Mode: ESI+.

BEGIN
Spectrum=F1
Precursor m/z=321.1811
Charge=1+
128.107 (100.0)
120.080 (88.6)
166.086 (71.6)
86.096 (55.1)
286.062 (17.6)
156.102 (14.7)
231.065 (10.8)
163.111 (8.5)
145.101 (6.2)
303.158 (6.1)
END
Likely formula C17H24N2O4 ([M+H]+, ion C17H25N2O4+). Likely class: Carboxylic acids and derivatives. It comes off at 252 s.
Ranked candidates for C17H24N2O4 [M+H]+: CC(=O)NC(CC(C)C)C(=O)NC(Cc1ccccc1)C(=O)O 0.20; CCC(C)C(NC(C)=O)C(=O)NC(Cc1ccccc1)C(=O)O (in silico) 0.16; not listed 0.64
Annotated peaks: 166.086: C9H12NO2+; 163.111: C11H15O+; 156.102: C8H14NO2+; 145.101: C11H13+; 128.107: C7H14NO+; 120.080: C8H10N+; 86.096: C5H12N+

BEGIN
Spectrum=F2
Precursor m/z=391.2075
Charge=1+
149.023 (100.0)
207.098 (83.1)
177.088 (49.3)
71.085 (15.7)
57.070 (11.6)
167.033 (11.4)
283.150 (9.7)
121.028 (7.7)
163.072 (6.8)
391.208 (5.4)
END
Ion formula C20H32NaO6+; adduct and structure open. It comes off at 287 s.
Annotated peaks: 391.208: C20H32NaO6+ (precursor); 283.150: C13H24NaO5+; 207.098: C10H16NaO3+; 177.088: C9H14NaO2+; 167.033: C8H7O4+; 163.072: C8H12NaO2+; 149.023: C8H5O3+; 121.028: C7H5O2+; 71.085: C5H11+; 57.070: C4H9+

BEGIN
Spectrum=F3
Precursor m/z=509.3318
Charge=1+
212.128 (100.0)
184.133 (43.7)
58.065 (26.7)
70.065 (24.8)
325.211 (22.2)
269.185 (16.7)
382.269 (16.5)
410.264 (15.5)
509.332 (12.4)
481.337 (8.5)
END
Likely formula C26H44N4O6 ([M+H]+, ion C26H45N4O6+). Likely class: Peptidomimetics. It comes off at 257 s.
Annotated peaks: 509.332: C26H45N4O6+ (precursor); 481.337: C25H45N4O5+ loss of CO; 410.264: C21H36N3O5+ loss of C5H9NO; 382.269: C20H36N3O4+; 325.211: C17H29N2O4+; 269.185: C14H25N2O3+; 212.128: C11H18NO3+; 184.133: C10H18NO2+; 70.065: C4H8N+; 58.065: C3H8N+

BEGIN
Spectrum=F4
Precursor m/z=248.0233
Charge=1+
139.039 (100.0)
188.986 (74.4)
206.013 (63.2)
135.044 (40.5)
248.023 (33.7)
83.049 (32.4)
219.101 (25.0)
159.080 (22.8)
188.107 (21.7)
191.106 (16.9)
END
Likely formula C10H11Cl2NO2 ([M+H]+, ion C10H12Cl2NO2+). It comes off at 258 s.
Annotated peaks: 248.023: C10H12Cl2NO2+ (precursor); 206.013: C8H10Cl2NO+ loss of C2H2O; 188.986: C8H7Cl2O+ loss of C2H5NO; 135.044: C8H7O2+; 83.049: C5H7O+

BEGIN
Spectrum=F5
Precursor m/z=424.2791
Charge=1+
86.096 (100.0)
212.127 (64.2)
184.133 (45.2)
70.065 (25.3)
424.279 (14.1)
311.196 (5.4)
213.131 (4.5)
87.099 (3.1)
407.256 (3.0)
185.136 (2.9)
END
Likely formula C22H37N3O5 ([M+H]+, ion C22H38N3O5+). It comes off at 263 s.
Annotated peaks: 424.279: C22H38N3O5+ (precursor); 311.196: C16H27N2O4+; 212.127: C11H18NO3+; 184.133: C10H18NO2+; 86.096: C5H12N+; 70.065: C4H8N+

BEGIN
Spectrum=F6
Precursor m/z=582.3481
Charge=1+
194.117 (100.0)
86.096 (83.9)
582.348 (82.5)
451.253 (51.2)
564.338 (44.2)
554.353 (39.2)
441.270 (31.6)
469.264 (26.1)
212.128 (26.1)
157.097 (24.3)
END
Likely formula C28H47N5O8 ([M+H]+, ion C28H48N5O8+). Likely class: Peptidomimetics. It comes off at 286 s.
Annotated peaks: 582.348: C28H48N5O8+ (precursor); 564.338: C28H46N5O7+ loss of H2O; 554.353: C27H48N5O7+ loss of CO; 469.264: C22H37N4O7+; 451.253: C22H35N4O6+; 441.270: C21H37N4O6+; 212.128: C11H18NO3+; 194.117: C11H16NO2+; 157.097: C7H13N2O2+; 86.096: C5H12N+

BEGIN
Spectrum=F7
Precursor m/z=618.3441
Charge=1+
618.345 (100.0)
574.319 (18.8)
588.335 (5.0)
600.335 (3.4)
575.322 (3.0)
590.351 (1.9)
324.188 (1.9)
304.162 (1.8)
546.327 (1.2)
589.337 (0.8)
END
Likely formula C29H49N5O8 ([M+Na]+, ion C29H49N5NaO8+). Likely class: Peptidomimetics. It comes off at 294 s.
Annotated peaks: 618.345: C29H49N5NaO8+ (precursor); 600.335: C29H47N5NaO7+ loss of H2O; 590.351: C28H49N5NaO7+ loss of CO; 588.335: C28H47N5NaO7+ loss of CH2O; 574.319: C27H45N5NaO7+ loss of C2H4O; 324.188: C14H27N3NaO4+; 304.162: C14H23N3NaO3+

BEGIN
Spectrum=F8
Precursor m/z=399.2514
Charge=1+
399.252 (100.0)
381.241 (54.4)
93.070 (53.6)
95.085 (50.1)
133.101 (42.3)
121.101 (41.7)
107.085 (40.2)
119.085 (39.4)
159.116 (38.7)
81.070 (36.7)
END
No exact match. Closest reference: terpestacin, CC1=CCC2(C)C(=O)C(=O)C(=C(C)CO)C2CCC(C)C(O)CCC(C)=CCC1 ([M+H]+ 403.2843), shifted by -4.0313 (-H4). Likely C25H34O4, observed as [M+H]+. Reads as four fewer hydrogens (two more double bonds or rings). The link is tentative. It comes off at 281 s.
Annotated peaks: 399.252: C25H35O4+ (precursor); 381.241: C25H33O3+ loss of H2O; 159.116: C12H15+; 133.101: C10H13+; 121.101: C9H13+; 119.085: C9H11+; 107.085: C8H11+; 95.085: C7H11+; 93.070: C7H9+; 81.070: C6H9+

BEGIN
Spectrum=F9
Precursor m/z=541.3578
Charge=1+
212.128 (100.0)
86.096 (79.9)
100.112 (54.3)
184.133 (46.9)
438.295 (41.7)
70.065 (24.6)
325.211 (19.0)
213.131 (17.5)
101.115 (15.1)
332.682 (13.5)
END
Likely formula C27H48N4O7 ([M+H]+, ion C27H49N4O7+). Likely class: Carboxylic acids and derivatives. It comes off at 276 s.
Annotated peaks: 438.295: C23H40N3O5+; 325.211: C17H29N2O4+; 212.128: C11H18NO3+; 184.133: C10H18NO2+; 100.112: C6H14N+; 86.096: C5H12N+; 70.065: C4H8N+

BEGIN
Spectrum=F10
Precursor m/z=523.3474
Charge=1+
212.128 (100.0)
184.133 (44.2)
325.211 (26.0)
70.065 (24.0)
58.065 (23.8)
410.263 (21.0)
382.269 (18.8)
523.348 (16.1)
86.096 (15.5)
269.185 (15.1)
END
Likely formula C27H46N4O6 ([M+H]+, ion C27H47N4O6+). Likely class: Peptidomimetics. It comes off at 272 s.
Annotated peaks: 523.348: C27H47N4O6+ (precursor); 410.263: C21H36N3O5+; 382.269: C20H36N3O4+; 325.211: C17H29N2O4+; 269.185: C14H25N2O3+; 212.128: C11H18NO3+; 184.133: C10H18NO2+; 86.096: C5H12N+; 70.065: C4H8N+; 58.065: C3H8N+

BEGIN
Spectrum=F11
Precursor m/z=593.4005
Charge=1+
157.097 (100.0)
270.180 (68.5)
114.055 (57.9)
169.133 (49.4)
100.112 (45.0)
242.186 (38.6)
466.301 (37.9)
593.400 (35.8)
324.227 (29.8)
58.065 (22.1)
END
Likely formula C30H52N6O6 ([M+H]+, ion C30H53N6O6+). It comes off at 298 s.
Annotated peaks: 593.400: C30H53N6O6+ (precursor); 466.301: C23H40N5O5+; 324.227: C17H30N3O3+; 270.180: C13H24N3O3+; 242.186: C12H24N3O2+; 169.133: C9H17N2O+; 157.097: C7H13N2O2+; 114.055: C5H8NO2+; 100.112: C6H14N+; 58.065: C3H8N+

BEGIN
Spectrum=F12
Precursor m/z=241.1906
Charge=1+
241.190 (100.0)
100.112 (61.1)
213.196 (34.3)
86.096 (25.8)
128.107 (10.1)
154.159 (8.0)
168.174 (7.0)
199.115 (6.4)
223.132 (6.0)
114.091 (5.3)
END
Ion formula C13H25N2O2+; adduct and structure open. Likely class: Carboxylic acids and derivatives. It comes off at 249 s.
Annotated peaks: 241.190: C13H25N2O2+ (precursor); 213.196: C12H25N2O+ loss of CO; 168.174: C11H22N+ loss of C2H3NO2; 154.159: C10H20N+ loss of C3H5NO2; 128.107: C7H14NO+; 114.091: C6H12NO+; 100.112: C6H14N+; 86.096: C5H12N+

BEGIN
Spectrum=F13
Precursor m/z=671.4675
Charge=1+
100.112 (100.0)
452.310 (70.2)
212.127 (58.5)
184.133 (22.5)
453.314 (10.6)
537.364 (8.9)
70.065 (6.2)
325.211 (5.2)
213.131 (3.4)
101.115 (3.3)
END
Likely formula C33H59N5O8 ([M+NH4]+, ion C33H63N6O8+). It comes off at 275 s.
Annotated peaks: 452.310: C24H42N3O5+; 325.211: C17H29N2O4+; 212.127: C11H18NO3+; 184.133: C10H18NO2+; 100.112: C6H14N+; 70.065: C4H8N+

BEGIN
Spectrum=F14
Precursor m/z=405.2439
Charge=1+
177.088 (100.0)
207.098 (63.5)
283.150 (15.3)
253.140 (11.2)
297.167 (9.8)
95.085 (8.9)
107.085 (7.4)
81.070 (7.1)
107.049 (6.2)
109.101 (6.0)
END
Ion formula C16H33N6O6+; adduct and structure open. It comes off at 287 s.
Annotated peaks: 207.098: C8H11N6O+; 177.088: C7H9N6+; 109.101: C8H13+; 107.085: C8H11+; 107.049: C7H7O+; 95.085: C7H11+; 81.070: C6H9+

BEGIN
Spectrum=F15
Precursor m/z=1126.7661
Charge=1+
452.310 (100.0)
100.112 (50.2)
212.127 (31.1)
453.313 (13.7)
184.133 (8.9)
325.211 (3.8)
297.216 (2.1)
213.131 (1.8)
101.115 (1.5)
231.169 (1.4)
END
Ion formula C56H104N9O14+; adduct and structure open. Another ion of the same compound would help confirm this. It comes off at 289 s.
Annotated peaks: 452.310: C24H42N3O5+; 212.127: C11H18NO3+; 184.133: C10H18NO2+; 100.112: C6H14N+

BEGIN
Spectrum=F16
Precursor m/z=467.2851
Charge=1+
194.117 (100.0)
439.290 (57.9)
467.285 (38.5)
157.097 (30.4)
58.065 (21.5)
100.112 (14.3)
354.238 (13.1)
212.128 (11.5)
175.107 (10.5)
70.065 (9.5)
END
Likely formula C23H38N4O6 ([M+H]+, ion C23H39N4O6+). Likely class: Peptidomimetics. It comes off at 269 s.
Annotated peaks: 467.285: C23H39N4O6+ (precursor); 439.290: C22H39N4O5+ loss of CO; 354.238: C18H32N3O4+; 212.128: C11H18NO3+; 194.117: C11H16NO2+; 175.107: C7H15N2O3+; 157.097: C7H13N2O2+; 100.112: C6H14N+; 70.065: C4H8N+; 58.065: C3H8N+

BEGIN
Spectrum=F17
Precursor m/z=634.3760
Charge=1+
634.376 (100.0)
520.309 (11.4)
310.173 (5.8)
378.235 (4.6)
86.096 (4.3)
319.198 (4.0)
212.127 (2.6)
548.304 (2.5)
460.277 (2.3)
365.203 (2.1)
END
Likely formula C30H53N5O8 ([M+Na]+, ion C30H53N5NaO8+). It comes off at 264 s.
Annotated peaks: 634.376: C30H53N5NaO8+ (precursor); 548.304: C25H43N5NaO7+ loss of C5H10O; 520.309: C24H43N5NaO6+; 310.173: C13H25N3NaO4+; 212.127: C11H18NO3+; 86.096: C5H12N+

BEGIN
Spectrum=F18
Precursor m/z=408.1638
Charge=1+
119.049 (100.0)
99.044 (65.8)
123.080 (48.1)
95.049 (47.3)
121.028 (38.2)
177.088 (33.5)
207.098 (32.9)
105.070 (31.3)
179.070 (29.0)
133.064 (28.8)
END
Likely formula C20H22O8 ([M+NH4]+, ion C20H26NO8+). It comes off at 281 s.
Annotated peaks: 179.070: C10H11O3+; 133.064: C9H9O+; 123.080: C8H11O+; 121.028: C7H5O2+; 119.049: C8H7O+; 105.070: C8H9+; 99.044: C5H7O2+; 95.049: C6H7O+

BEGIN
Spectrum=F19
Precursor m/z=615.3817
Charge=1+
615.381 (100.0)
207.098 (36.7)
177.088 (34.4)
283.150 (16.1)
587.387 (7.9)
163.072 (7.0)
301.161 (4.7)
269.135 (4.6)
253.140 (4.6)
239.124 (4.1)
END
Likely formula C30H52N6O6 ([M+Na]+, ion C30H52N6NaO6+). Another ion of the same compound would help confirm this. It comes off at 299 s.
Annotated peaks: 615.381: C30H52N6NaO6+ (precursor); 587.387: C29H52N6NaO5+ loss of CO

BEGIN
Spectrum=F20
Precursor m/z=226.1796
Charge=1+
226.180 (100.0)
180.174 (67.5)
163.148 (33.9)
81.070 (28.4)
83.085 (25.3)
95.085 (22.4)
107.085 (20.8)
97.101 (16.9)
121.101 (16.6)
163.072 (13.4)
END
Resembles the [M+H-H2O]+ spectrum of FA 13:1;O2 (m/z 227.1642); the precursor differs by +HN -O. Ion formula C13H24NO2+. The formula is firmer than the structure. It comes off at 272 s.
Annotated peaks: 226.180: C13H24NO2+ (precursor); 180.174: C12H22N+ loss of CH2O2; 163.148: C12H19+ loss of CH5NO2; 121.101: C9H13+; 107.085: C8H11+; 97.101: C7H13+; 95.085: C7H11+; 83.085: C6H11+; 81.070: C6H9+

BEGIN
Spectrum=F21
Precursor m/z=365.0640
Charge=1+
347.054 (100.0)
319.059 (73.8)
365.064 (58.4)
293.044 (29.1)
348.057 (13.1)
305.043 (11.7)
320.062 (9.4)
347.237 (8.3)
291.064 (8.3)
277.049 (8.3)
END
Likely formula C20H12O7 ([M+H]+, ion C20H13O7+). It comes off at 265 s.
Annotated peaks: 365.064: C20H13O7+ (precursor); 347.054: C20H11O6+ loss of H2O; 319.059: C19H11O5+ loss of CH2O2; 293.044: C17H9O5+ loss of C3H4O2; 291.064: C18H11O4+ loss of C2H2O3; 277.049: C17H9O4+ loss of C3H4O3

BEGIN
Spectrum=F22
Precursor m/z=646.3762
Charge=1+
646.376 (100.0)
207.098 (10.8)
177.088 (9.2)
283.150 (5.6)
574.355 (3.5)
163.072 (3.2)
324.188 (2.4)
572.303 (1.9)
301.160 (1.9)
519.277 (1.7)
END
Likely formula C31H53N5O8 ([M+Na]+, ion C31H53N5NaO8+). Likely class: Peptidomimetics. It comes off at 298 s.
Annotated peaks: 646.376: C31H53N5NaO8+ (precursor); 574.355: C28H49N5NaO6+ loss of C3H4O2; 572.303: C27H43N5NaO7+ loss of C4H10O; 519.277: C24H40N4NaO7+; 324.188: C14H27N3NaO4+; 301.160: C10H25N2O8+; 207.098: C10H16NaO3+; 177.088: C9H14NaO2+; 163.072: C8H12NaO2+

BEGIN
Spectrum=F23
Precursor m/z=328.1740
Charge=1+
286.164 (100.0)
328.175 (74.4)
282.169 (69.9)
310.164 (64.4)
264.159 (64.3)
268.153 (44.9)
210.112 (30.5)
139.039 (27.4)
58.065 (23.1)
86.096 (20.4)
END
Tentative composition C16H26NO6+. It comes off at 249 s.
Annotated peaks: 328.175: C16H26NO6+ (precursor); 310.164: C16H24NO5+ loss of H2O; 286.164: C14H24NO5+ loss of C2H2O; 282.169: C15H24NO4+ loss of CH2O2; 268.153: C14H22NO4+ loss of C2H4O2; 264.159: C15H22NO3+ loss of CH2O2 + H2O; 210.112: C11H16NO3+; 139.039: C7H7O3+; 86.096: C5H12N+; 58.065: C3H8N+

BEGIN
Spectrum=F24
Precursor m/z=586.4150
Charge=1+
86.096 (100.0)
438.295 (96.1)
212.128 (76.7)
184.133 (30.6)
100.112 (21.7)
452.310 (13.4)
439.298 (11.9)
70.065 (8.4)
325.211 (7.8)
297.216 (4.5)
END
Likely formula C29H52N4O7 ([M+NH4]+, ion C29H56N5O7+). It comes off at 275 s.
Annotated peaks: 452.310: C24H42N3O5+; 438.295: C23H40N3O5+; 325.211: C17H29N2O4+; 297.216: C16H29N2O3+; 212.128: C11H18NO3+; 184.133: C10H18NO2+; 100.112: C6H14N+; 86.096: C5H12N+; 70.065: C4H8N+

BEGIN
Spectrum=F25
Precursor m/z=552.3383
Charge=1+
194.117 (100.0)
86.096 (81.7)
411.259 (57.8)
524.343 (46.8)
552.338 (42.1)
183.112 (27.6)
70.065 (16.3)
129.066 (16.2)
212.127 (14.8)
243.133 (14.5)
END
Likely formula C27H45N5O7 ([M+H]+, ion C27H46N5O7+). It comes off at 299 s.
Annotated peaks: 552.338: C27H46N5O7+ (precursor); 524.343: C26H46N5O6+ loss of CO; 411.259: C20H35N4O5+; 243.133: C11H19N2O4+; 212.127: C11H18NO3+; 194.117: C11H16NO2+; 183.112: C9H15N2O2+; 129.066: C5H9N2O2+; 86.096: C5H12N+; 70.065: C4H8N+

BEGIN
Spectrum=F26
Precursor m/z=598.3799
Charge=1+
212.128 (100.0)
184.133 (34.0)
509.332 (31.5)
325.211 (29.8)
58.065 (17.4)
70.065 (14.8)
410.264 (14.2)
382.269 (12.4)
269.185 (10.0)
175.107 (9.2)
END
Likely formula C29H51N5O8 ([M+H]+, ion C29H52N5O8+). It comes off at 257 s.
Annotated peaks: 509.332: C26H45N4O6+ loss of C3H7NO2; 410.264: C21H36N3O5+; 382.269: C20H36N3O4+; 325.211: C17H29N2O4+; 269.185: C14H25N2O3+; 212.128: C11H18NO3+; 184.133: C10H18NO2+; 175.107: C7H15N2O3+; 70.065: C4H8N+; 58.065: C3H8N+

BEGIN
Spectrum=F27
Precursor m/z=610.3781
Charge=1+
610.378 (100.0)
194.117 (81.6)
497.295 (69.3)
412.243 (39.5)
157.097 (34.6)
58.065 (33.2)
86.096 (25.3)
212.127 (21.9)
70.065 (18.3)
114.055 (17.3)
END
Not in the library, but it fragments like Destruxin B (CCC(C)C1NC(=O)C2CCCN2C(=O)C(CC(C)C)OC(=O)CCNC(=O)C(C)N(C)C(=O)C(C(C)C)N(C)C1=O) offset by +15.9949 = +O. Formula C30H51N5O8, [M+H]+. The link is tentative. It comes off at 280 s.
Annotated peaks: 610.378: C30H52N5O8+ (precursor); 497.295: C24H41N4O7+; 412.243: C20H34N3O6+; 212.127: C11H18NO3+; 194.117: C11H16NO2+; 157.097: C7H13N2O2+; 114.055: C5H8NO2+; 86.096: C5H12N+; 70.065: C4H8N+; 58.065: C3H8N+

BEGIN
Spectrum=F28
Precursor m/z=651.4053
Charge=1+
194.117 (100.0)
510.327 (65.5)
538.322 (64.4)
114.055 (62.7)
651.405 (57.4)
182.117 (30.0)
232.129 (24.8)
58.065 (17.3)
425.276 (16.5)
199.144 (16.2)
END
Level 3: related to the [M+H]+ ion of Destruxin B, CCC(C)C1NC(=O)C2CCCN2C(=O)C(CC(C)C)OC(=O)CCNC(=O)C(C)N(C)C(=O)C(C(C)C)N(C)C1=O, with +C2H3NO (+57.0215 Da). So [M+H]+ of C32H54N6O8. The link is tentative. It comes off at 298 s.
Annotated peaks: 651.405: C32H55N6O8+ (precursor); 538.322: C26H44N5O7+; 510.327: C25H44N5O6+; 232.129: C9H18N3O4+; 199.144: C10H19N2O2+; 194.117: C11H16NO2+; 182.117: C10H16NO2+; 114.055: C5H8NO2+; 58.065: C3H8N+

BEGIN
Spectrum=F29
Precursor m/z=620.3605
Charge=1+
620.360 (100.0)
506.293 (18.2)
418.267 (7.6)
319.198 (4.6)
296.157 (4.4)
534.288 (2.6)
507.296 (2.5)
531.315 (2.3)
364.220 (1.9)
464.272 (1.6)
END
Likely formula C29H51N5O8 ([M+Na]+, ion C29H51N5NaO8+). It comes off at 256 s.
Annotated peaks: 620.360: C29H51N5NaO8+ (precursor); 534.288: C24H41N5NaO7+ loss of C5H10O; 506.293: C23H41N5NaO6+; 418.267: C21H37N3NaO4+; 364.220: C17H31N3NaO4+; 319.198: C16H28N2NaO3+; 296.157: C12H23N3NaO4+

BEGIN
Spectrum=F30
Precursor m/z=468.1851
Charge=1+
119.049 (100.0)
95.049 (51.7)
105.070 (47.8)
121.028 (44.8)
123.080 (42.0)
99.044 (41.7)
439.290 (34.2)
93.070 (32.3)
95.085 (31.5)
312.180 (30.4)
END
Ion formula C22H30NO10+; adduct and structure open. It comes off at 284 s.
Annotated peaks: 312.180: C16H26NO5+; 123.080: C8H11O+; 121.028: C7H5O2+; 119.049: C8H7O+; 105.070: C8H9+; 99.044: C5H7O2+; 95.085: C7H11+; 95.049: C6H7O+; 93.070: C7H9+

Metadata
Species: Alternaria
Instrument: Q Exactive
Preparation in this study: 3 weeks solid Cheerios culture, ethyl acetate extraction, resuspended in 9:1 methanol-water with sulfadimethoxine; Vanquish C18 (Kinetex) reverse phase, Q Exactive Plus, positive ESI.
Material: fungal culture extract
Extract: ethyl acetate
Method: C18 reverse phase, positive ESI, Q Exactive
Time: 3 weeks
Study: Chemical and Genetic Fungal Diversity
Accession: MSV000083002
